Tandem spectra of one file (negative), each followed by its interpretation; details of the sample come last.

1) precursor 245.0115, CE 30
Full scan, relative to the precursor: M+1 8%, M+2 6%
Main peaks (over 15%): 245.0126 [C9H9O6S- precursor] 165.0552 [C9H9O3- (loss of SO3)] 96.9597 [HO4S-]
Other peaks (up to 15%): 228.0869 210.0768 203.0815 201.0192 200.0920 172.9670 166.0586 164.0711 156.1023 147.0447 [C9H7O2- (loss of H2O4S)] 130.0869 126.0191 118.0657 116.0351 114.0558 109.0163 95.9758 79.9570 74.0245 59.0136
Annotation: Likely formula C9H10O6S ([M-H]-, ion C9H9O6S-). (p = 0.99). Retention time: 149 s.

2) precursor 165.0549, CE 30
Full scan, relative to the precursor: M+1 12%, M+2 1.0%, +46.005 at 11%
Main peaks (over 15%): 165.0547 [C9H9O3- precursor] 147.0445 [C9H7O2- (loss of H2O)] 135.0445 [C8H7O2- (loss of CH2O)] 72.0088
Other peaks (up to 15%): 150.0316 148.0480 136.0480 121.0290 103.0549 [C8H7- (loss of CH2O3)] 93.0342 91.0549
Annotation: Ion formula C9H9O3-; adduct and structure open. (p = 1.00). Retention time: 148 s.

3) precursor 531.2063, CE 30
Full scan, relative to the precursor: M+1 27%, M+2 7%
Main peaks (over 15%): 531.2082 [C24H35O13- precursor] 267.0707 [C9H15O9-] 249.0604 [C9H13O8-]
Other peaks (up to 15%): 443.1178 [C19H23O12- (loss of C5H12O)] 365.0079 337.0136 295.0027 281.1377 [C15H21O5-] 251.0130 250.0686 237.1486 [C14H21O3-] 198.9825 193.0504 [C10H9O4-] 175.0234 [C6H7O6-] 171.1172 [C13H15-] 170.9872 132.0299 123.0805 [C8H11O-] 121.0290 [C7H5O2-] 113.0240 [C5H5O3-] 103.0029 [C3H3O4-] 99.0084 [C4H3O3-] 87.0081 [C3H3O3-] 85.0290 [C4H5O2-] 75.0084 [C2H3O3-] 71.0135 [C3H3O2-] 59.0240 59.0136 [C2H3O2-]
Annotation: Ion formula C24H35O13-; adduct and structure open. (p = 0.98). Retention time: 149 s.

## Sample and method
Species: Medicago sativa (alfalfa silage)
MS platform: Thermo Orbitrap Exploris 120
Study design: Alfalfa silage was prepared with or without a Lactiplantibacillus plantarum BX62 inoculant and analysed by untargeted metabolomics. The study asks whether inoculation changes silage flavonoid content, which is linked to higher milk fat in goats fed the silage.
Sample: method: negative mode; material: alfalfa silage; treatment: no inoculation (water spray control); sample source: CK Silage; factor: No inoculation
Title: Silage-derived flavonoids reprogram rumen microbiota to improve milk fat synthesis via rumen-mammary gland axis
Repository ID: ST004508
